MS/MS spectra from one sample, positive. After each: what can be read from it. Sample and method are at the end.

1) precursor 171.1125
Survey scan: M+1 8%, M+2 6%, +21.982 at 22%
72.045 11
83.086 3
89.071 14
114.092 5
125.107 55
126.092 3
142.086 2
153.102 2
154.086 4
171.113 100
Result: Composition C8H15N2O2+; not identified further. Confidence 0.99. Retention time: 21.0 min. Collision energy 35.
Peaks: 171.113 C8H15N2O2+ precursor; 154.086 C8H12NO2+; 142.086 C7H12NO2+; 126.092 C7H12NO+; 125.107 C7H13N2+; 114.092 C6H12NO+; 89.071 C3H9N2O+; 83.086 C6H11+; 72.045 C3H6NO+

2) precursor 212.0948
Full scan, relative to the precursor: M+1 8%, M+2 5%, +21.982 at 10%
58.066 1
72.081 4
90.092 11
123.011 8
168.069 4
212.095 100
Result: Composition C7H18NO4S+; not identified further. Likely class: Organic sulfonic acids and derivatives. Confidence 1.00. Retention time: 21.2 min. Collision energy 35.
Peaks: 212.095 C7H18NO4S+ precursor; 168.069 C5H14NO3S+; 123.011 C3H7O3S+; 90.092 C4H12NO+; 72.081 C4H10N+; 58.066 C3H8N+

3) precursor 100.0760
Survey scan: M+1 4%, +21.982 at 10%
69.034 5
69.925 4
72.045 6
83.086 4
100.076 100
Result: Composition C5H10NO+; not identified further. Confidence 0.92. Retention time: 21.5 min. Collision energy 35.
Peaks: 100.076 C5H10NO+ precursor; 72.045 C3H6NO+; 69.034 C4H5O+

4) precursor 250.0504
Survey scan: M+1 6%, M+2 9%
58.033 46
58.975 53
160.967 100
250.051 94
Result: Composition C7H17KNO4S+; not identified further. This ion alone may not settle the call. Confidence 0.98. Retention time: 21.6 min. Collision energy 35.
Peaks: 250.051 C7H17KNO4S+ precursor; 160.967 C3H6KO3S+

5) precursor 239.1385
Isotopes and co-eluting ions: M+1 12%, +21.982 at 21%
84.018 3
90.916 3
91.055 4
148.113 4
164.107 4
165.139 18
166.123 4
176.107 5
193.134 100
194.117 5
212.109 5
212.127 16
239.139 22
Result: Composition C12H19N2O3+; not identified further. Likely class: Carboxylic acids and derivatives. Confidence 0.98. Retention time: 21.7 min. Collision energy 35.
Peaks: 239.139 C12H19N2O3+ precursor; 212.127 C11H18NO3+; 194.117 C11H16NO2+; 193.134 C11H17N2O+; 176.107 C11H14NO+; 166.123 C10H16NO+; 165.139 C10H17N2+; 164.107 C10H14NO+; 148.113 C10H14N+
Chance of each structure for C12H18N2O3 [M+H]+: 0.04 O=C(O)C1C2CNCC(C2)C2CCCC(=O)N21; 0.04 2-amino-6-(2-formyl-5-methylpyrrol-1-yl)hexanoic acid, Cc1ccc(C=O)n1CCCCC(N)C(=O)O (in silico); 0.03 O=C(O)C1CC2(CN1)CC1(CCCC1)NC2=O; 0.89 other

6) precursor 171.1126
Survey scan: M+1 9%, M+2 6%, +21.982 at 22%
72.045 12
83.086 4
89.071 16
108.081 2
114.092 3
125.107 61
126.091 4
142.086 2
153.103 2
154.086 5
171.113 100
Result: Composition C8H15N2O2+; not identified further. Confidence 0.99. Retention time: 21.4 min. Collision energy 35.
Peaks: 171.113 C8H15N2O2+ precursor; 154.086 C8H12NO2+; 153.103 C8H13N2O+; 126.091 C7H12NO+; 125.107 C7H13N2+; 114.092 C6H12NO+; 89.071 C3H9N2O+; 83.086 C6H11+; 72.045 C3H6NO+

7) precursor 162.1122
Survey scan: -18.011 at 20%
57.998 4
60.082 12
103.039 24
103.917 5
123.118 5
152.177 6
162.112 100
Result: Composition C7H16NO3+; not identified further. Confidence 1.00. Retention time: 21.7 min. Collision energy 35.
Peaks: 162.112 C7H16NO3+ precursor; 103.039 C4H7O3+; 60.082 C3H10N+

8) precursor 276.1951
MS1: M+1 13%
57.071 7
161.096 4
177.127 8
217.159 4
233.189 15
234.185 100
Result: Composition C17H26NO2+; not identified further. Confidence 0.93. Retention time: 21.1 min. Collision energy 35.
Peaks: 234.185 C15H24NO+; 233.189 C16H25O+; 217.159 C15H21O+; 177.127 C12H17O+; 161.096 C11H13O+; 57.071 C4H9+
Chance of each structure for C17H25NO2 [M+H]+: 0.10 CC(C)(C)c1cc(C2CC(=O)N2)cc(C(C)(C)C)c1O (in silico); 0.03 3-(3,5-ditert-butyl-2-hydroxyphenyl)prop-2-enamide, CC(C)(C)c1cc(C=CC(N)=O)c(O)c(C(C)(C)C)c1; 0.87 other

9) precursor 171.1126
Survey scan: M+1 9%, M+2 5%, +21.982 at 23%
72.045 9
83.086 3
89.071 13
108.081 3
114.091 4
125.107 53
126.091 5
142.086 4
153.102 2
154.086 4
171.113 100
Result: Composition C8H15N2O2+; not identified further. Confidence 0.99. Retention time: 21.7 min. Collision energy 35.
Peaks: 171.113 C8H15N2O2+ precursor; 154.086 C8H12NO2+; 142.086 C7H12NO2+; 126.091 C7H12NO+; 125.107 C7H13N2+; 114.091 C6H12NO+; 108.081 C7H10N+; 89.071 C3H9N2O+; 83.086 C6H11+; 72.045 C3H6NO+

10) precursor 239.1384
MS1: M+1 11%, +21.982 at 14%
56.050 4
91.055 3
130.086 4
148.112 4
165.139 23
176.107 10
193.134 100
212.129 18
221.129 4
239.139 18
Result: Composition C12H19N2O3+; not identified further. Likely class: Carboxylic acids and derivatives. Confidence 0.98. Retention time: 21.4 min. Collision energy 35.
Peaks: 239.139 C12H19N2O3+ precursor; 221.129 C12H17N2O2+; 212.129 C11H18NO3+; 193.134 C11H17N2O+; 176.107 C11H14NO+; 165.139 C10H17N2+; 148.112 C10H14N+; 56.050 C3H6N+
Chance of each structure for C12H18N2O3 [M+H]+: 0.04 O=C(O)C1C2CNCC(C2)C2CCCC(=O)N21; 0.04 2-amino-6-(2-formyl-5-methylpyrrol-1-yl)hexanoic acid, Cc1ccc(C=O)n1CCCCC(N)C(=O)O (in silico); 0.03 O=C(O)C1CC2(CN1)CC1(CCCC1)NC2=O; 0.89 other

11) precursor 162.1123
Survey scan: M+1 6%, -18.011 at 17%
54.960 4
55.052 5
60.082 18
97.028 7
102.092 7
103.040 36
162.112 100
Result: Composition C7H16NO3+; not identified further. Confidence 1.00. Retention time: 21.3 min. Collision energy 35.
Peaks: 162.112 C7H16NO3+ precursor; 103.040 C4H7O3+; 102.092 C5H12NO+; 60.082 C3H10N+

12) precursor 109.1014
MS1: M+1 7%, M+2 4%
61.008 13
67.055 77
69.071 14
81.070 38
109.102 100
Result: Composition C8H13+; not identified further. Confidence 0.99. Retention time: 21.9 min. Collision energy 35.
Peaks: 109.102 C8H13+ precursor; 81.070 C6H9+; 69.071 C5H9+; 67.055 C5H7+

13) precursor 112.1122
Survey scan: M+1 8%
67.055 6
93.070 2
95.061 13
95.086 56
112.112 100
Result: Composition C7H14N+; not identified further. Confidence 1.00. Retention time: 20.9 min. Collision energy 35.
Peaks: 112.112 C7H14N+ precursor; 95.086 C7H11+; 67.055 C5H7+

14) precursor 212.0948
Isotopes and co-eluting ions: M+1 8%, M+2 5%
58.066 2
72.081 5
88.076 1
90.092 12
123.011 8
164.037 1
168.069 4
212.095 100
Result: Composition C7H18NO4S+; not identified further. Likely class: Organic sulfonic acids and derivatives. Confidence 1.00. Retention time: 22.0 min. Collision energy 35.
Peaks: 212.095 C7H18NO4S+ precursor; 168.069 C5H14NO3S+; 164.037 C5H10NO3S+; 123.011 C3H7O3S+; 90.092 C4H12NO+; 88.076 C4H10NO+; 72.081 C4H10N+; 58.066 C3H8N+

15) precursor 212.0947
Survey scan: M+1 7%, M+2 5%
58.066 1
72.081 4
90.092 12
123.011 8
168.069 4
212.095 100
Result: Composition C7H18NO4S+; not identified further. Likely class: Organic sulfonic acids and derivatives. Confidence 1.00. Retention time: 21.6 min. Collision energy 35.
Peaks: 212.095 C7H18NO4S+ precursor; 168.069 C5H14NO3S+; 123.011 C3H7O3S+; 90.092 C4H12NO+; 72.081 C4H10N+; 58.066 C3H8N+

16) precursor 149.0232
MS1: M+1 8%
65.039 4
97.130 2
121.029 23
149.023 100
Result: Composition C8H5O3+; not identified further. Confidence 0.97. Retention time: 21.5 min. Collision energy 35.
Peaks: 149.023 C8H5O3+ precursor; 121.029 C7H5O2+; 65.039 C5H5+

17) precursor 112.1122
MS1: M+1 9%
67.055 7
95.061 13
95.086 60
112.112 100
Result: Composition C7H14N+; not identified further. Confidence 1.00. Retention time: 21.7 min. Collision energy 35.
Peaks: 112.112 C7H14N+ precursor; 95.086 C7H11+; 67.055 C5H7+

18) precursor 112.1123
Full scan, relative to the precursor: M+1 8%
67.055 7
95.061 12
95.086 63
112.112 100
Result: Composition C7H14N+; not identified further. Confidence 1.00. Retention time: 21.3 min. Collision energy 35.
Peaks: 112.112 C7H14N+ precursor; 95.086 C7H11+; 67.055 C5H7+

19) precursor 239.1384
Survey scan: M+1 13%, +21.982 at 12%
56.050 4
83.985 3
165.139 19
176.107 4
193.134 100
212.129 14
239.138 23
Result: Composition C12H19N2O3+; not identified further. Likely class: Carboxylic acids and derivatives. Confidence 0.98. Retention time: 20.9 min. Collision energy 35.
Peaks: 239.138 C12H19N2O3+ precursor; 212.129 C11H18NO3+; 193.134 C11H17N2O+; 176.107 C11H14NO+; 165.139 C10H17N2+; 56.050 C3H6N+
Chance of each structure for C12H18N2O3 [M+H]+: 0.04 O=C(O)C1C2CNCC(C2)C2CCCC(=O)N21; 0.04 2-amino-6-(2-formyl-5-methylpyrrol-1-yl)hexanoic acid, Cc1ccc(C=O)n1CCCCC(N)C(=O)O (in silico); 0.03 O=C(O)C1CC2(CN1)CC1(CCCC1)NC2=O; 0.89 other

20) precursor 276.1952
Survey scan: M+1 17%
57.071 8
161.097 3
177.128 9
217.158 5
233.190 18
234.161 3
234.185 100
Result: Composition C17H26NO2+; not identified further. Confidence 0.99. Retention time: 21.5 min. Collision energy 35.
Peaks: 234.185 C15H24NO+; 233.190 C16H25O+; 217.158 C15H21O+; 177.128 C12H17O+; 57.071 C4H9+

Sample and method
Source: Mus musculus
MS platform: Thermo Q Exactive Orbitrap
Method: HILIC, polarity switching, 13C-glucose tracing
Genotype: wild type
Material: placenta
This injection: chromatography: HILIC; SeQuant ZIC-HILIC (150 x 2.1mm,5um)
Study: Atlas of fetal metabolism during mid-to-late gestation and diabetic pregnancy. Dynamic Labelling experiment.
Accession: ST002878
